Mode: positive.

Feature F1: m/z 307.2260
Mz 79.054 Int 41 (C6H7+); Mz 81.070 Int 51 (C6H9+); Mz 83.086 Int 25 (C6H11+); Mz 91.054 Int 29 (C7H7+); Mz 93.070 Int 37 (C7H9+); Mz 95.086 Int 34 (C7H11+); Mz 97.101 Int 22 (C7H13+); Mz 105.070 Int 35 (C8H9+); Mz 107.086 Int 71 (C8H11+); Mz 119.086 Int 32 (C9H11+ loss of C10H20O3); Mz 121.101 Int 26 (C9H13+ loss of C10H18O3); Mz 125.096 Int 27 (C8H13O+ loss of C11H18O2); Mz 131.086 Int 21 (C10H11+ loss of C9H20O3); Mz 133.101 Int 28 (C10H13+ loss of C9H18O3); Mz 149.096 Int 28 (C10H13O+ loss of C9H18O2); Mz 163.112 Int 21 (C11H15O+ loss of C8H16O2); Mz 275.200 Int 100 (C18H27O2+ loss of CH4O); Mz 307.226 Int 50 (C19H31O3+ (precursor))
Call: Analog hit: FA 18:2;O3 | [M+H-2H2O]+ | delta +14.0157 | +CH2. Ion formula C19H31O3+. Probably one more CH2 (methylated form or homolog); the site is not known. Elutes at 628 s.

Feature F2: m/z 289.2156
Mz 79.054 Int 18 (C6H7+); Mz 81.070 Int 21 (C6H9+); Mz 91.054 Int 39 (C7H7+ loss of C12H22O2); Mz 93.070 Int 16 (C7H9+ loss of C12H20O2); Mz 95.086 Int 19 (C7H11+ loss of C12H18O2); Mz 105.070 Int 67 (C8H9+ loss of C11H20O2); Mz 107.086 Int 22 (C8H11+ loss of C11H18O2); Mz 119.086 Int 45 (C9H11+ loss of C10H18O2); Mz 131.086 Int 21 (C10H11+ loss of C9H18O2); Mz 133.101 Int 54 (C10H13+ loss of C9H16O2); Mz 135.081 Int 14 (C9H11O+ loss of C10H18O); Mz 145.101 Int 46 (C11H13+ loss of C8H16O2); Mz 147.117 Int 46 (C11H15+ loss of C8H14O2); Mz 159.081 Int 16 (C11H11O+ loss of C8H18O); Mz 159.117 Int 19 (C12H15+ loss of C7H14O2); Mz 257.190 Int 31 (C18H25O+ loss of CH4O); Mz 271.169 Int 13; Mz 289.216 Int 100 (C19H29O2+ (precursor))
Call: The ion is C19H29O2+. (p = 1.00). Elutes at 629 s.

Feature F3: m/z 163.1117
Mz 79.054 Int 21 (C6H7+ loss of C5H8O); Mz 81.070 Int 17 (C6H9+ loss of C5H6O); Mz 91.054 Int 18 (C7H7+ loss of C4H8O); Mz 93.070 Int 33 (C7H9+ loss of C4H6O); Mz 95.086 Int 14 (C7H11+ loss of C4H4O); Mz 105.070 Int 19 (C8H9+ loss of C3H6O); Mz 107.049 Int 14 (C7H7O+ loss of C4H8); Mz 107.086 Int 57 (C8H11+ loss of C3H4O); Mz 113.964 Int 12; Mz 117.070 Int 15 (C9H9+ loss of C2H6O); Mz 119.086 Int 10 (C9H11+ loss of C2H4O); Mz 121.065 Int 11 (C8H9O+ loss of C3H6); Mz 121.101 Int 41 (C9H13+ loss of C2H2O); Mz 135.044 Int 16; Mz 135.081 Int 19 (C9H11O+ loss of C2H4); Mz 135.117 Int 25 (C10H15+ loss of CO); Mz 145.101 Int 49 (C11H13+ loss of H2O); Mz 163.112 Int 100 (C11H15O+ (precursor))
Call: The ion is C11H15O+. (p = 1.00) Possibly an in-source product of F1. Elutes at 629 s.

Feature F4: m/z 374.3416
Mz 71.049 Int 4 (C4H7O+); Mz 71.086 Int 5 (C5H11+); Mz 81.070 Int 7 (C6H9+); Mz 83.086 Int 4 (C6H11+); Mz 84.081 Int 7 (C5H10N+); Mz 85.101 Int 5 (C6H13+); Mz 91.054 Int 57 (C7H7+); Mz 95.086 Int 13 (C7H11+); Mz 109.101 Int 8 (C8H13+); Mz 119.086 Int 67 (C9H11+); Mz 123.117 Int 3 (C9H15+); Mz 133.065 Int 3 (C9H9O+); Mz 164.144 Int 4 (C11H18N+); Mz 211.206 Int 27 (C14H27O+ loss of C11H17N); Mz 239.237 Int 56 (C16H31O+ loss of C9H13N); Mz 254.248 Int 4 (C16H32NO+ loss of C9H12); Mz 282.278 Int 5 (C18H36NO+ loss of C7H8); Mz 374.342 Int 100 (C25H44NO+ (precursor))
Call: The ion is C25H44NO+. (p = 0.96). Elutes at 629 s.

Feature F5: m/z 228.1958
Mz 81.070 Int 45 (C6H9+ loss of C7H17NO2); Mz 83.086 Int 30 (C6H11+ loss of C7H15NO2); Mz 93.070 Int 13 (C7H9+ loss of C6H17NO2); Mz 95.086 Int 100 (C7H11+ loss of C6H15NO2); Mz 97.065 Int 8 (C6H9O+ loss of C7H17NO); Mz 97.101 Int 20 (C7H13+ loss of C6H13NO2); Mz 105.070 Int 7 (C8H9+ loss of C5H17NO2); Mz 107.085 Int 8 (C8H11+ loss of C5H15NO2); Mz 109.101 Int 54 (C8H13+ loss of C5H13NO2); Mz 111.081 Int 8 (C7H11O+ loss of C6H15NO); Mz 119.086 Int 13 (C9H11+ loss of C4H15NO2); Mz 123.117 Int 7 (C9H15+ loss of C4H11NO2); Mz 133.101 Int 15 (C10H13+ loss of C3H13NO2); Mz 147.117 Int 8 (C11H15+ loss of C2H11NO2); Mz 151.148 Int 8 (C11H19+ loss of C2H7NO2); Mz 175.148 Int 46 (C13H19+ loss of 2 H2O + NH3); Mz 193.159 Int 18 (C13H21O+ loss of H2O + NH3); Mz 228.197 Int 8 (C13H26NO2+ (precursor))
Call: The ion is C13H26NO2+. Class: Fatty Acyls. (p = 1.00). Elutes at 631 s.

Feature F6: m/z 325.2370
Mz 79.054 Int 50 (C6H7+); Mz 81.070 Int 100 (C6H9+); Mz 91.054 Int 27 (C7H7+); Mz 93.070 Int 61 (C7H9+); Mz 95.086 Int 50 (C7H11+); Mz 105.070 Int 26 (C8H9+); Mz 107.086 Int 46 (C8H11+); Mz 109.065 Int 46 (C7H9O+); Mz 109.101 Int 38 (C8H13+); Mz 119.086 Int 30 (C9H11+); Mz 121.101 Int 50 (C9H13+); Mz 133.101 Int 31 (C10H13+ loss of C9H20O4); Mz 135.117 Int 43 (C10H15+ loss of C9H18O4); Mz 145.101 Int 26 (C11H13+ loss of C8H20O4); Mz 215.180 Int 39 (C16H23+ loss of C3H10O4); Mz 233.190 Int 45 (C16H25O+ loss of C3H8O3); Mz 275.200 Int 27 (C18H27O2+ loss of CH6O2); Mz 289.180 Int 42
Call: The ion is C19H33O4+. (p = 1.00). Elutes at 632 s.

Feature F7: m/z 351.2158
Mz 79.054 Int 30 (C6H7+); Mz 81.070 Int 36 (C6H9+); Mz 93.070 Int 46 (C7H9+); Mz 95.086 Int 37 (C7H11+); Mz 97.101 Int 30 (C7H13+); Mz 107.086 Int 31 (C8H11+); Mz 109.101 Int 50 (C8H13+); Mz 123.080 Int 32 (C8H11O+); Mz 125.096 Int 27 (C8H13O+); Mz 135.080 Int 33 (C9H11O+); Mz 149.060 Int 43 (C9H9O2+); Mz 173.118 Int 30 (C9H17O3+ loss of C11H14O2); Mz 259.169 Int 32 (C17H23O2+ loss of C3H8O3); Mz 269.153 Int 26 (C18H21O2+ loss of C2H10O3); Mz 287.164 Int 100 (C18H23O3+ loss of C2H8O2); Mz 305.175 Int 29 (C18H25O4+ loss of C2H6O); Mz 315.195 Int 45 (C20H27O3+ loss of 2 H2O); Mz 351.215 Int 58 (C20H31O5+ (precursor))
Call: The ion is C20H31O5+. (p = 1.00). Elutes at 634 s.

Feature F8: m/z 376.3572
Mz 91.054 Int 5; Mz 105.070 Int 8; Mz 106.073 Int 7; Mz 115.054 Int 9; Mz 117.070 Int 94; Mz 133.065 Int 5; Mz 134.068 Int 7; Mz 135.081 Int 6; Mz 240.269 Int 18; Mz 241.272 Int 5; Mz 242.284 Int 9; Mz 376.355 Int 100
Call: Unassigned. Elutes at 635 s.

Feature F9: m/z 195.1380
Mz 79.054 Int 29 (C6H7+ loss of C6H12O2); Mz 81.070 Int 100 (C6H9+ loss of C6H10O2); Mz 83.049 Int 11 (C5H7O+ loss of C7H12O); Mz 91.054 Int 23 (C7H7+ loss of C5H12O2); Mz 93.070 Int 62 (C7H9+ loss of C5H10O2); Mz 95.086 Int 47 (C7H11+ loss of C5H8O2); Mz 97.065 Int 13 (C6H9O+ loss of C6H10O); Mz 105.070 Int 10 (C8H9+ loss of C4H10O2); Mz 107.086 Int 28 (C8H11+ loss of C4H8O2); Mz 117.070 Int 10 (C9H9+ loss of C3H10O2); Mz 121.101 Int 9 (C9H13+ loss of C3H6O2); Mz 131.086 Int 14 (C10H11+ loss of C2H8O2); Mz 133.101 Int 24 (C10H13+ loss of C2H6O2); Mz 135.117 Int 50 (C10H15+ loss of C2H4O2); Mz 149.133 Int 31 (C11H17+ loss of CH2O2); Mz 159.117 Int 26 (C12H15+ loss of 2 H2O); Mz 177.128 Int 22 (C12H17O+ loss of H2O); Mz 195.138 Int 27 (C12H19O2+ (precursor))
Call: The ion is C12H19O2+. (p = 1.00). Elutes at 636 s.

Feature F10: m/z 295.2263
Mz 71.086 Int 31 (C5H11+); Mz 79.054 Int 35 (C6H7+); Mz 81.070 Int 47 (C6H9+); Mz 83.086 Int 22 (C6H11+); Mz 91.054 Int 26 (C7H7+); Mz 93.070 Int 46 (C7H9+); Mz 95.086 Int 35 (C7H11+); Mz 97.101 Int 27 (C7H13+ loss of C11H18O3); Mz 99.081 Int 29 (C6H11O+ loss of C12H20O2); Mz 105.070 Int 22 (C8H9+ loss of C10H22O3); Mz 107.086 Int 35 (C8H11+ loss of C10H20O3); Mz 109.101 Int 27 (C8H13+ loss of C10H18O3); Mz 125.096 Int 22 (C8H13O+ loss of C10H18O2); Mz 135.117 Int 22 (C10H15+ loss of C8H16O3); Mz 151.112 Int 37 (C10H15O+ loss of C8H16O2); Mz 161.133 Int 22 (C12H17+ loss of C6H14O3); Mz 277.216 Int 100 (C18H29O2+ loss of H2O); Mz 295.226 Int 28 (C18H31O3+ (precursor))
Call: The ion is C18H31O3+. (p = 1.00). Elutes at 636 s.

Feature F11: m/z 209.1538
Mz 71.049 Int 12 (C4H7O+ loss of C9H14O); Mz 79.054 Int 48 (C6H7+ loss of C7H14O2); Mz 81.070 Int 41 (C6H9+ loss of C7H12O2); Mz 91.054 Int 34 (C7H7+ loss of C6H14O2); Mz 93.070 Int 53 (C7H9+ loss of C6H12O2); Mz 95.049 Int 12 (C6H7O+ loss of C7H14O); Mz 95.086 Int 32 (C7H11+ loss of C6H10O2); Mz 97.065 Int 100 (C6H9O+ loss of C7H12O); Mz 105.070 Int 14 (C8H9+ loss of C5H12O2); Mz 107.086 Int 22 (C8H11+ loss of C5H10O2); Mz 109.065 Int 17 (C7H9O+ loss of C6H12O); Mz 111.081 Int 44 (C7H11O+ loss of C6H10O); Mz 117.070 Int 23; Mz 131.086 Int 23 (C10H11+ loss of C3H10O2); Mz 133.101 Int 14 (C10H13+ loss of C3H8O2); Mz 135.117 Int 13 (C10H15+ loss of C3H6O2); Mz 159.117 Int 17 (C12H15+ loss of CH6O2); Mz 209.153 Int 41 (C13H21O2+ (precursor))
Call: The ion is C13H21O2+. (p = 1.00). Elutes at 638 s.

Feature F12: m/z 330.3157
Mz 83.086 Int 6 (C6H11+); Mz 84.081 Int 2; Mz 91.054 Int 49 (C7H7+); Mz 97.101 Int 4 (C7H13+); Mz 105.070 Int 3 (C8H9+); Mz 117.070 Int 3 (C9H9+); Mz 119.086 Int 4 (C9H11+); Mz 134.096 Int 2 (C9H12N+ loss of C14H28); Mz 136.112 Int 3 (C9H14N+ loss of C14H26); Mz 138.128 Int 2; Mz 238.253 Int 21 (C16H32N+ loss of C7H8); Mz 330.315 Int 100 (C23H40N+ (precursor))
Call: The ion is C23H40N+. (p = 1.00). Elutes at 639 s.

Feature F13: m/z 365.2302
Mz 79.055 Int 16 (C6H7+); Mz 81.070 Int 20 (C6H9+); Mz 91.054 Int 30 (C7H7+); Mz 93.070 Int 13 (C7H9+); Mz 95.049 Int 20 (C6H7O+); Mz 95.086 Int 12 (C7H11+); Mz 97.065 Int 10 (C6H9O+); Mz 105.070 Int 10 (C8H9+); Mz 107.049 Int 13 (C7H7O+); Mz 107.086 Int 12 (C8H11+); Mz 119.086 Int 21 (C9H11+); Mz 121.101 Int 11 (C9H13+); Mz 123.081 Int 8 (C8H11O+); Mz 135.080 Int 10 (C9H11O+); Mz 145.102 Int 10 (C11H13+); Mz 273.185 Int 11 (C18H25O2+ loss of C3H8O3); Mz 291.196 Int 10 (C18H27O3+ loss of C3H6O2); Mz 365.232 Int 100 (C21H33O5+ (precursor))
Call: Level 4: C21H32O5 | [M+H]+. Elutes at 639 s.

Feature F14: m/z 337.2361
Mz 79.054 Int 52 (C6H7+); Mz 81.070 Int 75 (C6H9+); Mz 91.054 Int 35 (C7H7+); Mz 93.070 Int 49 (C7H9+); Mz 95.086 Int 59 (C7H11+); Mz 105.070 Int 39 (C8H9+); Mz 107.086 Int 50 (C8H11+); Mz 109.065 Int 33 (C7H9O+); Mz 109.101 Int 28 (C8H13+); Mz 119.086 Int 41 (C9H11+); Mz 121.101 Int 34 (C9H13+); Mz 131.086 Int 40 (C10H11+); Mz 133.101 Int 34 (C10H13+); Mz 145.101 Int 33 (C11H13+ loss of C9H20O4); Mz 149.096 Int 29 (C10H13O+ loss of C10H20O3); Mz 273.185 Int 100; Mz 291.195 Int 73; Mz 319.226 Int 44 (C20H31O3+ loss of H2O)
Call: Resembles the [M+H-H2O]+ spectrum of FA 18:3;O2 (m/z 293.2111); the precursor differs by +C2H4O. Ion formula C20H33O4+. The link is tentative. Elutes at 641 s.

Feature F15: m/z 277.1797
Mz 79.054 Int 15 (C6H7+ loss of C11H18O3); Mz 81.070 Int 34 (C6H9+ loss of C11H16O3); Mz 91.054 Int 7 (C7H7+ loss of C10H18O3); Mz 93.070 Int 21 (C7H9+ loss of C10H16O3); Mz 95.086 Int 10 (C7H11+ loss of C10H14O3); Mz 105.070 Int 8 (C8H9+ loss of C9H16O3); Mz 107.086 Int 15 (C8H11+ loss of C9H14O3); Mz 109.065 Int 13 (C7H9O+ loss of C10H16O2); Mz 109.101 Int 7 (C8H13+ loss of C9H12O3); Mz 111.044 Int 12 (C6H7O2+ loss of C11H18O); Mz 119.086 Int 8 (C9H11+ loss of C8H14O3); Mz 121.101 Int 10 (C9H13+ loss of C8H12O3); Mz 133.101 Int 8 (C10H13+ loss of C7H12O3); Mz 135.117 Int 12 (C10H15+ loss of C7H10O3); Mz 137.060 Int 100 (C8H9O2+ loss of C9H16O); Mz 147.117 Int 8 (C11H15+ loss of C6H10O3); Mz 231.175 Int 7 (C16H23O+ loss of CH2O2); Mz 277.180 Int 7 (C17H25O3+ (precursor))
Call: The ion is C17H25O3+. (p = 1.00). Elutes at 641 s.

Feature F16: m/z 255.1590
Mz 95.086 Int 9 (C7H11+ loss of C7H12O4); Mz 107.086 Int 6 (C8H11+ loss of C6H12O4); Mz 109.101 Int 26 (C8H13+ loss of C6H10O4); Mz 111.081 Int 6 (C7H11O+ loss of C7H12O3); Mz 123.117 Int 4; Mz 125.096 Int 6 (C8H13O+ loss of C6H10O3); Mz 135.081 Int 6 (C9H11O+ loss of C5H12O3); Mz 137.096 Int 9 (C9H13O+ loss of C5H10O3); Mz 139.075 Int 15 (C8H11O2+ loss of C6H12O2); Mz 149.133 Int 17 (C11H17+ loss of C3H6O4); Mz 151.148 Int 13 (C11H19+ loss of C3H4O4); Mz 153.091 Int 3; Mz 167.143 Int 12 (C11H19O+ loss of C3H4O3); Mz 191.143 Int 4 (C13H19O+ loss of CH2O2 + H2O); Mz 193.159 Int 4; Mz 195.138 Int 100 (C12H19O2+ loss of C2H4O2); Mz 255.158 Int 10 (C14H23O4+ (precursor))
Call: The ion is C14H23O4+. (p = 0.99). Elutes at 643 s.

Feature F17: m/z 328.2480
Mz 79.054 Int 26 (C6H7+); Mz 81.070 Int 15 (C6H9+); Mz 83.086 Int 31 (C6H11+); Mz 91.054 Int 10 (C7H7+); Mz 93.070 Int 10 (C7H9+); Mz 95.086 Int 9 (C7H11+); Mz 97.101 Int 87 (C7H13+); Mz 105.070 Int 12 (C8H9+); Mz 107.086 Int 97 (C8H11+); Mz 125.096 Int 90 (C8H13O+); Mz 133.101 Int 13 (C10H13+ loss of C8H21NO4); Mz 135.080 Int 8 (C9H11O+ loss of C9H23NO3); Mz 145.101 Int 10 (C11H13+ loss of C7H21NO4); Mz 147.117 Int 9 (C11H15+ loss of C7H19NO4); Mz 171.102 Int 16 (C9H15O3+ loss of C9H19NO); Mz 189.112 Int 100 (C9H17O4+ loss of C9H17N); Mz 257.190 Int 10 (C18H25O+ loss of H9NO3); Mz 275.200 Int 85 (C18H27O2+ loss of 2 H2O + NH3)
Call: The ion is C18H34NO4+. (p = 1.00). Elutes at 644 s.

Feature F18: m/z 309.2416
Mz 79.054 Int 54 (C6H7+); Mz 81.070 Int 83 (C6H9+); Mz 91.054 Int 28 (C7H7+); Mz 93.070 Int 80 (C7H9+); Mz 95.049 Int 43 (C6H7O+); Mz 95.086 Int 68 (C7H11+); Mz 97.065 Int 29 (C6H9O+); Mz 105.070 Int 34 (C8H9+); Mz 107.086 Int 58 (C8H11+); Mz 109.101 Int 32 (C8H13+); Mz 113.060 Int 48; Mz 121.101 Int 40 (C9H13+ loss of C10H20O3); Mz 123.080 Int 35 (C8H11O+ loss of C11H22O2); Mz 135.117 Int 32 (C10H15+ loss of C9H18O3); Mz 151.112 Int 28 (C10H15O+ loss of C9H18O2); Mz 277.216 Int 100 (C18H29O2+ loss of CH4O); Mz 291.195 Int 48; Mz 309.242 Int 43 (C19H33O3+ (precursor))
Call: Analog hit: FA 18:3;O | [M+H]+ | delta +14.0157 | +CH2. Ion C19H33O3+, neutral C19H32O3. Reads as one more CH2 (methylated form or homolog). The link is tentative. Elutes at 645 s.

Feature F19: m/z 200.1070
Mz 106.065 Int 11 (C7H8N+ loss of C6H6O); Mz 107.073 Int 5 (C7H9N+•); Mz 108.044 Int 14 (C6H6NO+ loss of C7H8); Mz 109.052 Int 40 (C6H7NO+•); Mz 185.084 Int 1; Mz 200.107 Int 100 (C13H14NO+ (precursor))
Call: Likely formula C13H13NO ([M+H]+, ion C13H14NO+). Class: Benzene and substituted derivatives. (p = 1.00). Elutes at 645 s.

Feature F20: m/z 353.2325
Mz 79.054 Int 39 (C6H7+); Mz 81.070 Int 40 (C6H9+); Mz 91.054 Int 30 (C7H7+); Mz 93.070 Int 53 (C7H9+); Mz 95.049 Int 53 (C6H7O+); Mz 95.086 Int 32 (C7H11+); Mz 97.101 Int 45 (C7H13+); Mz 107.086 Int 39 (C8H11+); Mz 109.065 Int 48 (C7H9O+); Mz 121.065 Int 93 (C8H9O+); Mz 125.096 Int 40 (C8H13O+); Mz 135.080 Int 34 (C9H11O+); Mz 219.138 Int 41 (C14H19O2+ loss of C6H14O3); Mz 271.169 Int 33 (C18H23O2+ loss of C2H10O3); Mz 289.180 Int 100 (C18H25O3+ loss of C2H8O2); Mz 307.190 Int 63 (C18H27O4+ loss of C2H6O); Mz 335.221 Int 36 (C20H31O4+ loss of H2O); Mz 353.232 Int 35 (C20H33O5+ (precursor))
Call: The ion is C20H33O5+. (p = 1.00). Elutes at 646 s.

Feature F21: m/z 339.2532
Mz 79.054 Int 26 (C6H7+); Mz 81.070 Int 43 (C6H9+); Mz 91.054 Int 24 (C7H7+); Mz 93.070 Int 36 (C7H9+); Mz 95.086 Int 43 (C7H11+); Mz 97.101 Int 22 (C7H13+); Mz 105.070 Int 32 (C8H9+); Mz 107.086 Int 35 (C8H11+); Mz 109.101 Int 36 (C8H13+); Mz 119.086 Int 30 (C9H11+); Mz 121.101 Int 22 (C9H13+); Mz 125.096 Int 23 (C8H13O+); Mz 133.101 Int 31 (C10H13+); Mz 145.101 Int 23 (C11H13+ loss of C9H22O4); Mz 147.117 Int 20 (C11H15+ loss of C9H20O4); Mz 257.190 Int 23 (C18H25O+ loss of C2H10O3); Mz 275.200 Int 100 (C18H27O2+ loss of C2H8O2); Mz 293.211 Int 20 (C18H29O3+ loss of C2H6O)
Call: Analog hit: FA 18:2;O3 | [M+H-H2O]+ | delta +28.0313 | +C2H4. Ion formula C20H35O4+. Probably C2H4 more (chain two carbons longer, or two methyls); the site is not known. Treat the relationship as a lead only. Elutes at 650 s.

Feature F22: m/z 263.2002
Mz 79.054 Int 50 (C6H7+ loss of C11H20O2); Mz 81.070 Int 14 (C6H9+ loss of C11H18O2); Mz 91.054 Int 36 (C7H7+ loss of C10H20O2); Mz 93.070 Int 100 (C7H9+ loss of C10H18O2); Mz 95.049 Int 12 (C6H7O+ loss of C11H20O); Mz 95.085 Int 12 (C7H11+ loss of C10H16O2); Mz 105.070 Int 10 (C8H9+ loss of C9H18O2); Mz 107.085 Int 37 (C8H11+ loss of C9H16O2); Mz 119.086 Int 25 (C9H11+ loss of C8H16O2); Mz 121.101 Int 65 (C9H13+ loss of C8H14O2); Mz 131.085 Int 10 (C10H11+ loss of C7H16O2); Mz 133.101 Int 32 (C10H13+ loss of C7H14O2); Mz 135.117 Int 15 (C10H15+ loss of C7H12O2); Mz 175.148 Int 14 (C13H19+ loss of C4H8O2); Mz 189.164 Int 11 (C14H21+ loss of C3H6O2); Mz 199.148 Int 22 (C15H19+ loss of C2H8O2); Mz 217.159 Int 17 (C15H21O+ loss of C2H6O); Mz 263.200 Int 29 (C17H27O2+ (precursor))
Call: The ion is C17H27O2+. (p = 1.00). Elutes at 654 s.

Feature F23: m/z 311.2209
Mz 71.086 Int 29 (C5H11+); Mz 81.070 Int 24 (C6H9+); Mz 93.070 Int 31 (C7H9+); Mz 95.049 Int 26 (C6H7O+); Mz 95.086 Int 53 (C7H11+); Mz 99.080 Int 23 (C6H11O+); Mz 109.101 Int 44 (C8H13+); Mz 119.086 Int 20 (C9H11+ loss of C9H20O4); Mz 133.101 Int 16 (C10H13+ loss of C8H18O4); Mz 137.096 Int 20 (C9H13O+ loss of C9H18O3); Mz 139.112 Int 45 (C9H15O+ loss of C9H16O3); Mz 151.112 Int 30 (C10H15O+ loss of C8H16O3); Mz 155.107 Int 39 (C9H15O2+ loss of C9H16O2); Mz 177.127 Int 21 (C12H17O+ loss of C6H14O3); Mz 237.148 Int 20 (C14H21O3+ loss of C4H10O); Mz 275.200 Int 43 (C18H27O2+ loss of 2 H2O); Mz 293.210 Int 100 (C18H29O3+ loss of H2O); Mz 311.221 Int 17 (C18H31O4+ (precursor))
Call: The ion is C18H31O4+. (p = 1.00). Elutes at 654 s.

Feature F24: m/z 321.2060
Mz 79.054 Int 35 (C6H7+); Mz 81.070 Int 44 (C6H9+); Mz 83.086 Int 22 (C6H11+); Mz 91.054 Int 27 (C7H7+); Mz 93.070 Int 31 (C7H9+); Mz 95.049 Int 19 (C6H7O+); Mz 95.086 Int 25 (C7H11+); Mz 97.101 Int 26 (C7H13+); Mz 105.070 Int 25 (C8H9+); Mz 107.086 Int 42 (C8H11+); Mz 119.086 Int 28 (C9H11+); Mz 125.096 Int 28 (C8H13O+ loss of C11H16O3); Mz 133.101 Int 21 (C10H13+ loss of C9H16O4); Mz 145.101 Int 20 (C11H13+ loss of C8H16O4); Mz 147.117 Int 20 (C11H15+ loss of C8H14O4); Mz 149.096 Int 21 (C10H13O+ loss of C9H16O3); Mz 257.190 Int 18 (C18H25O+ loss of CH2O2 + H2O); Mz 275.200 Int 100 (C18H27O2+ loss of CH2O2)
Call: The ion is C19H29O4+. (p = 0.99). Elutes at 657 s.

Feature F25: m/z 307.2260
Mz 79.054 Int 28 (C6H7+); Mz 81.070 Int 33 (C6H9+); Mz 91.054 Int 28 (C7H7+); Mz 93.070 Int 31 (C7H9+); Mz 95.086 Int 30 (C7H11+); Mz 105.070 Int 32 (C8H9+); Mz 107.085 Int 26 (C8H11+); Mz 119.086 Int 32 (C9H11+ loss of C10H20O3); Mz 131.086 Int 24 (C10H11+ loss of C9H20O3); Mz 133.101 Int 29 (C10H13+ loss of C9H18O3); Mz 145.101 Int 27 (C11H13+ loss of C8H18O3); Mz 151.112 Int 35 (C10H15O+ loss of C9H16O2); Mz 157.076 Int 23; Mz 158.060 Int 23; Mz 229.159 Int 42 (C16H21O+ loss of C3H10O2); Mz 247.169 Int 67 (C16H23O2+ loss of C3H8O); Mz 289.178 Int 33; Mz 307.226 Int 100 (C19H31O3+ (precursor))
Call: Best ion formula, uncertain: C19H31O3+. (p = 0.74). Elutes at 658 s.

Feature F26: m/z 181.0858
Mz 83.049 Int 5 (C5H7O+ loss of C5H6O2); Mz 85.065 Int 100 (C5H9O+ loss of C5H4O2); Mz 93.070 Int 5 (C7H9+ loss of C3H4O3); Mz 97.028 Int 85 (C5H5O2+ loss of C5H8O); Mz 97.065 Int 4; Mz 107.086 Int 4 (C8H11+ loss of C2H2O3); Mz 116.972 Int 6; Mz 121.101 Int 5; Mz 123.080 Int 6 (C8H11O+ loss of C2H2O2); Mz 125.060 Int 9 (C7H9O2+ loss of C3H4O); Mz 135.117 Int 4; Mz 163.112 Int 17
Call: The ion is C10H13O3+. (p = 0.99). Elutes at 658 s.

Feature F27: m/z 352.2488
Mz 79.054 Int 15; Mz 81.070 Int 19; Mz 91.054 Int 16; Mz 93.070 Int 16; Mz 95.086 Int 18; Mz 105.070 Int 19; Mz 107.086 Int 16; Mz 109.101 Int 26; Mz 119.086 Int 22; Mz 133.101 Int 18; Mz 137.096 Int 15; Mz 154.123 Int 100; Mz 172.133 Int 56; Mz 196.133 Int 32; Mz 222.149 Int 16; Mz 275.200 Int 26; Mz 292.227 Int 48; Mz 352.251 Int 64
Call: Unassigned. Elutes at 659 s.

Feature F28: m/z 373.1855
Mz 71.049 Int 3; Mz 81.034 Int 20 (C5H5O+); Mz 85.065 Int 49 (C5H9O+); Mz 97.028 Int 4; Mz 99.044 Int 10 (C5H7O2+); Mz 109.028 Int 18 (C6H5O2+); Mz 127.039 Int 100 (C6H7O3+); Mz 211.096 Int 3; Mz 271.117 Int 7 (C13H19O6+ loss of C5H10O2)
Call: The ion is C18H29O8+. (p = 0.99). Elutes at 660 s.

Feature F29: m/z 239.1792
Mz 79.054 Int 4 (C6H7+ loss of C12H16); Mz 81.070 Int 13 (C6H9+ loss of C12H14); Mz 117.070 Int 5 (C9H9+ loss of C9H14); Mz 129.070 Int 18 (C10H9+ loss of C8H14); Mz 131.086 Int 6 (C10H11+ loss of C8H12); Mz 141.070 Int 14 (C11H9+ loss of C7H14); Mz 143.086 Int 9 (C11H11+ loss of C7H12); Mz 145.101 Int 4 (C11H13+ loss of C7H10); Mz 155.085 Int 15 (C12H11+ loss of C6H12); Mz 157.101 Int 14 (C12H13+ loss of C6H10); Mz 159.117 Int 11 (C12H15+ loss of C6H8); Mz 169.101 Int 16 (C13H13+ loss of C5H10); Mz 171.117 Int 27 (C13H15+ loss of C5H8); Mz 173.133 Int 4 (C13H17+ loss of C5H6); Mz 183.117 Int 40 (C14H15+ loss of C4H8); Mz 197.133 Int 31 (C15H17+ loss of C3H6); Mz 211.148 Int 7 (C16H19+ loss of C2H4); Mz 239.180 Int 100 (C18H23+ (precursor))
Call: The ion is C18H23+. (p = 0.96). Elutes at 663 s.

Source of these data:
Species: Solanum lycopersicum
Mass spectrometer: Q Exactive
Study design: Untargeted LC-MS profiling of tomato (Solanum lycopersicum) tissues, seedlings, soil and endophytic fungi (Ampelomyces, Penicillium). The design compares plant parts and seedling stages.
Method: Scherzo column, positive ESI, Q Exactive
Time: 24h
Material: Seedling
Extract: methanol-water (1:1)
Project: Tomato Endophyte Positive Mode
Repository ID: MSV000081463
